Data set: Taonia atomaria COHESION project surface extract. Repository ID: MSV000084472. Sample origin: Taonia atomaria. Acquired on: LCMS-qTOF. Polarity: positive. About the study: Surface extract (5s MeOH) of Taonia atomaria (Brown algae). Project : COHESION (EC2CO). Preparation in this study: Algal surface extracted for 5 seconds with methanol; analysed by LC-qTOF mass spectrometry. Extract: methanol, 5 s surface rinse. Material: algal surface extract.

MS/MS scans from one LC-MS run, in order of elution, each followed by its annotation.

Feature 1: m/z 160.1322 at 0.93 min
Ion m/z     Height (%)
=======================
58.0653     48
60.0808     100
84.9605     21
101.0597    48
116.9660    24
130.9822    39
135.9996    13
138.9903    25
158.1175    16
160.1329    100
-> Main product ions: 101.0597 C5H9O2+, 60.0808 C3H10N+, 58.0653 C3H8N+. Ion formula C8H18NO2+; adduct and structure open. Confidence 1.00.

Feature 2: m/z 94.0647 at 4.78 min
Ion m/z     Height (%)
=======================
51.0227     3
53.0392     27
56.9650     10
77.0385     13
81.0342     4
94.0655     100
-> Fragments: 77.0385 C6H5+, 53.0392 C4H5+, 51.0227 C4H3+. Ion formula C6H8N+; adduct and structure open. Likely class: Benzene and substituted derivatives. Confidence 1.00.

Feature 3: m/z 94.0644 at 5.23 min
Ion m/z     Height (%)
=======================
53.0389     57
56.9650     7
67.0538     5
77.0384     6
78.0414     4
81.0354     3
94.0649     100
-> Fragments: 77.0384 C6H5+, 67.0538 C5H7+, 53.0389 C4H5+. Ion formula C6H8N+; adduct and structure open. Confidence 1.00.

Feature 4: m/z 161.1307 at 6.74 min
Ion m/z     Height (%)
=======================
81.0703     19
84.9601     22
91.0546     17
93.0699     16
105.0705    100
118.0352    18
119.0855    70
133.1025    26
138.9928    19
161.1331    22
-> Ion formula C12H17+; adduct and structure open. Confidence 1.00.
Ranked candidates for C12H18O [M+H-H2O]+: 12% 1-ethenyl-2-methyl-5-prop-1-en-2-ylcyclohex-2-en-1-ol, C=CC1(O)CC(C(=C)C)CC=C1C; 7% CC1(C)C2CC=C(C3(O)CC3)C1C2; 4% 3-(6,6-dimethyl-2-bicyclo[3.1.1]hept-2-enyl)prop-2-en-1-ol, CC1(C)C2CC=C(C=CCO)C1C2; 3% 4,7-dimethyl-2,3,4,4a,5,6-hexahydronaphthalen-2-ol, CC1=CC2=CC(O)CC(C)C2CC1; 74% not listed

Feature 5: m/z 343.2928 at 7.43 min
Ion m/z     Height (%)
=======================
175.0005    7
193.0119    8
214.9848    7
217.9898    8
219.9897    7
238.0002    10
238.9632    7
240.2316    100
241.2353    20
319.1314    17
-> Ion formula C19H39N2O3+; adduct and structure open. Confidence 1.00.

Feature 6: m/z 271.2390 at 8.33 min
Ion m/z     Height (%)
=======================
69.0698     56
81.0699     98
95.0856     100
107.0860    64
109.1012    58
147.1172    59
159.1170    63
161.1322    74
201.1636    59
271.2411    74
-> Main product ions: 95.0856 C7H11+, 81.0699 C6H9+. Ion formula C20H31+; adduct and structure open. Confidence 1.00.

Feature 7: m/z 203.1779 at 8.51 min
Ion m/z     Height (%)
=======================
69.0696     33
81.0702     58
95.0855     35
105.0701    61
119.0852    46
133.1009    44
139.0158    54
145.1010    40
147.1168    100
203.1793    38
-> Fragments: 147.1168 C11H15+, 105.0701 C8H9+. Ion formula C15H23+; adduct and structure open. Confidence 1.00.

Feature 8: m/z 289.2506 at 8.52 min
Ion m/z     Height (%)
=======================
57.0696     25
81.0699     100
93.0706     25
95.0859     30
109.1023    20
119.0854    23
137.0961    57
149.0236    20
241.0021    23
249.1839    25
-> Main product ions: 137.0961 C9H13O+, 119.0854 C9H11+, 95.0859 C7H11+, 93.0706 C7H9+, 81.0699 C6H9+, 57.0696 C4H9+. Ion formula C20H33O+; adduct and structure open. Confidence 0.99.

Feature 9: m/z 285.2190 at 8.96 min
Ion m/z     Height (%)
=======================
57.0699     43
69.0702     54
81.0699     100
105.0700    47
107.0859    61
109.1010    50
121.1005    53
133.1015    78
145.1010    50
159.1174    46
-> Fragments: 133.1015 C10H13+, 107.0859 C8H11+, 81.0699 C6H9+. Ion formula C20H29O+; adduct and structure open. Confidence 1.00.

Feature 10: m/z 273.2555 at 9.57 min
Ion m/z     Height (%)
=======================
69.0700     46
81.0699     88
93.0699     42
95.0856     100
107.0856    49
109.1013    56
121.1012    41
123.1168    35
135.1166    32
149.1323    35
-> Peaks explained: 95.0856 C7H11+, 81.0699 C6H9+. Ion formula C20H33+; adduct and structure open. Confidence 1.00.

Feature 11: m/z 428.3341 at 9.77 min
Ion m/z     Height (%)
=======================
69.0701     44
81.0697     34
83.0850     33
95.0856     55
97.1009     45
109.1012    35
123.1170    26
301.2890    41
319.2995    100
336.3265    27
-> Main product ions: 319.2995 C22H39O+, 95.0856 C7H11+. Ion formula C24H46NO5+; adduct and structure open. Confidence 0.98.

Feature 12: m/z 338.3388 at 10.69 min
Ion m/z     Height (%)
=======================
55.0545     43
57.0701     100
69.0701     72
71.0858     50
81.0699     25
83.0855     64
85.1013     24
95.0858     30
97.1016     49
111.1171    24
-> Fragments: 69.0701 C5H9+, 57.0701 C4H9+. [M+H]+ of FA 22:1 amide, C22H43NO. Confidence 0.92.

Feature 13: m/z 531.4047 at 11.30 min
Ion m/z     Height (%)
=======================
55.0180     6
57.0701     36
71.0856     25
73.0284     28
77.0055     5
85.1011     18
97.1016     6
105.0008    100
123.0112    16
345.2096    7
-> C30H58O5S, [M+H]+: C(=O)(CCSCCC(=O)OCCCCCCC(O)CCCCC)OCCCCCCCCCCCC or an isomer (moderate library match). Chain, branch and double-bond positions are not determined.

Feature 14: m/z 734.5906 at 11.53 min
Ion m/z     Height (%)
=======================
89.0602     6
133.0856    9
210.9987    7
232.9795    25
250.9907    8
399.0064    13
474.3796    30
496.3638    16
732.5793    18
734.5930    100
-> Fragment formulas: 496.3638 C28H50NO6+, 474.3796 C26H52NO6+. Level 3: DGTS 34:3 | C44H79NO7 | [M+H]+. Only the total of carbons and double bonds is known.

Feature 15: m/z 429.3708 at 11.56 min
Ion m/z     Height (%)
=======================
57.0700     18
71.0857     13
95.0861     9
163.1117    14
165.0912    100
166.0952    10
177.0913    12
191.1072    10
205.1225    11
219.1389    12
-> Ion formula C29H49O2+; adduct and structure open. Confidence 0.99.
Ranked candidates: 12% Cc1c(C)c2c(c(C)c1O)C=CC(C)(CCCC(C)CCCC(C)CCCC(C)C)O2 as [M+H]+; 9% Tocopherylquinone, CC1=C(C)C(=O)C(CCC(C)(O)CCCC(C)CCCC(C)CCCC(C)C)=C(C)C1=O as [M+H-H2O]+; 4% Cc1c(C)c2c(c(C)c1O)CCC(C)(CCCC(C)CCCC(C)CCCC(C)(C)O)O2 as [M+H-H2O]+; 3% 13-hydroxy-alpha-tocopherol, Cc1c(C)c2c(c(C)c1O)CCC(C)(CCCC(C)CCCC(C)CCCC(C)CO)O2 as [M+H-H2O]+; 72% not listed

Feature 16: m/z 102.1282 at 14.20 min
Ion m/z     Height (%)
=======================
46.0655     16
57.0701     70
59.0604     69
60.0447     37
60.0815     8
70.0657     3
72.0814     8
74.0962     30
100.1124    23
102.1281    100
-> C6H16N+; most likely C6H15N as [M+H]+. No structure assigned. Likely class: Organonitrogen compounds. Confidence 0.91.
Ranked candidates for C6H15N [M+H]+: 39% N,N-dimethylbutylamine, CCCCN(C)C; 24% Triethylamine, CCN(CC)CC; 37% not listed

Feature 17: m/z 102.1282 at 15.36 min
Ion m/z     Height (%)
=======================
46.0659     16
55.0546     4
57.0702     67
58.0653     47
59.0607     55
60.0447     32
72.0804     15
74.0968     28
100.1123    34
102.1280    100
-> Assigned ions: 74.0968 C4H12N+, 72.0804 C4H10N+, 58.0653 C3H8N+, 57.0702 C4H9+, 55.0546 C4H7+, 46.0659 C2H8N+. C6H16N+; most likely C6H15N as [M+H]+. No structure assigned. Likely class: Organonitrogen compounds. Confidence 0.91.
Ranked candidates for C6H15N [M+H]+: 39% N,N-dimethylbutylamine, CCCCN(C)C; 24% Triethylamine, CCN(CC)CC; 37% not listed
